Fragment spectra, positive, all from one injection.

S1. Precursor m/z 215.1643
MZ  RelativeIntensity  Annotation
71.049  0.08  C4H7O+
109.101  0.11  C8H13+
127.112  1.00  C8H15O+ loss of C4H8O2
What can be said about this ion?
Ion C12H23O3+, likely [M+H]+ of C12H22O3; structure open. Confidence 0.91. RT 19.5 min.

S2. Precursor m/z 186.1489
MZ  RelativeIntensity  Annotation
93.070  0.19  C7H9+ loss of C3H11NO2
107.086  1.00  C8H11+ loss of C2H9NO2
109.065  0.24  C7H9O+ loss of C3H11NO
123.117  0.33  C9H15+ loss of CH5NO2
133.101  0.19  C10H13+ loss of 2 H2O + NH3
145.122  0.23  C8H17O2+ loss of C2H3N
150.967  0.21
151.112  0.55  C10H15O+ loss of H2O + NH3
162.967  0.22
168.110  0.18
Which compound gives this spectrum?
Ion C10H20NO2+, likely [M+NH4]+ of C10H16O2; structure open. Confidence 0.94. RT 19.4 min.

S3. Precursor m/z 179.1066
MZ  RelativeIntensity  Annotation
59.049  0.28  C3H7O+
73.028  0.10  C3H5O2+
109.101  0.16  C8H13+ loss of C3H2O2
119.086  0.42  C9H11+ loss of C2H4O2
121.065  0.14  C8H9O+ loss of C3H6O
123.117  0.11  C9H15+ loss of C2O2
137.060  0.10  C8H9O2+ loss of C3H6
161.060  0.14
161.096  0.40  C11H13O+ loss of H2O
179.107  1.00  C11H15O2+ (precursor)
Annotation?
Composition C11H15O2+; not identified further. Confidence 1.00. RT 19.5 min.

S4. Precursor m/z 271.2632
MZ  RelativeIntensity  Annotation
57.070  0.25  C4H9+
71.086  0.16  C5H11+
72.940  0.16
81.070  0.15  C6H9+
85.101  0.15  C6H13+
103.941  0.15
119.029  0.13
158.133  0.15
229.217  0.46  C14H29O2+ loss of C3H6
271.264  1.00  C17H35O2+ (precursor)
Which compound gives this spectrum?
Ion C17H35O2+, likely [M+H]+ of C17H34O2; structure open. Confidence 0.95. RT 19.5 min.
Candidates for C17H34O2 [M+H]+, with the chance of each: Isopropyl myristate, CCCCCCCCCCCCCC(=O)OC(C)C (0.49) | Propyl tetradecanoate, CCCCCCCCCCCCCC(=O)OCCC (0.05) | 9,14-dimethylpentadecanoic acid, CC(C)CCCCC(C)CCCCCCCC(=O)O (0.03) | not listed (0.43)

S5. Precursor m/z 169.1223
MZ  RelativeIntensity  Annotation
81.070  0.16  C6H9+ loss of C4H8O2
93.070  0.17  C7H9+ loss of C3H8O2
95.086  0.14  C7H11+ loss of C3H6O2
107.086  1.00  C8H11+ loss of C2H6O2
109.065  0.21  C7H9O+ loss of C3H8O
109.101  0.32  C8H13+ loss of C2H4O2
123.117  0.41  C9H15+ loss of CH2O2
133.101  0.18  C10H13+ loss of 2 H2O
151.112  0.54  C10H15O+ loss of H2O
169.122  0.21  C10H17O2+ (precursor)
What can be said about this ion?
Composition C10H17O2+; not identified further. Confidence 1.00. RT 19.5 min.

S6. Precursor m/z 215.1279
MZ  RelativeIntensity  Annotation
71.049  0.07  C4H7O+
81.070  0.04  C6H9+
95.086  0.07  C7H11+
109.101  0.15  C8H13+
123.080  0.08  C8H11O+ loss of C3H8O3
127.112  1.00  C8H15O+ loss of C3H4O3
201.148  0.05
215.126  0.35  C11H19O4+ (precursor)
Identity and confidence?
Ion C11H19O4+, likely [M+H]+ of C11H18O4; structure open. Confidence 0.93. RT 19.5 min.

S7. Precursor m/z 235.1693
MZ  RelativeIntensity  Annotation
57.070  0.04  C4H9+
101.060  0.08  C5H9O2+
123.044  0.02  C7H7O2+
173.081  0.02
175.148  0.01  C13H19+ loss of C2H4O2
179.107  0.15  C11H15O2+ loss of C4H8
193.122  0.02  C12H17O2+ loss of C3H6
217.195  0.04
218.110  0.03
235.169  1.00  C15H23O2+ (precursor)
Best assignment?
Ion C15H23O2+, likely [M+H]+ of C15H22O2; structure open. Confidence 0.99. RT 19.5 min.
Candidates for C15H22O2 [M+H]+, with the chance of each: 3,5-Ditert-butyl-4-hydroxybenzaldehyde, CC(C)(C)c1cc(C=O)cc(C(C)(C)C)c1O (0.37) | 3,5-Di-tert-butylsalicylaldehyde, CC(C)(C)c1cc(C=O)c(O)c(C(C)(C)C)c1 (0.07) | not listed (0.56)

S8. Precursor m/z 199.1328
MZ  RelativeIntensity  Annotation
55.055  0.12  C4H7+
69.070  0.90  C5H9+
83.085  0.20  C6H11+
97.101  0.17  C7H13+
111.117  1.00  C8H15+ loss of C3H4O3
121.101  0.14  C9H13+ loss of C2H6O3
123.081  0.14  C8H11O+ loss of C3H8O2
123.117  0.10  C9H15+ loss of C2H4O3
163.148  0.18
181.159  0.10
What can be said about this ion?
Composition C11H19O3+; not identified further. Confidence 0.99. RT 19.6 min.

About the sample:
Acquired on: Q Exactive HF
Run type: blank
Method: positive mode LC-MS/MS, Q Exactive HF
Dataset: DOM Interlab-LCMS 2021 - Lab24
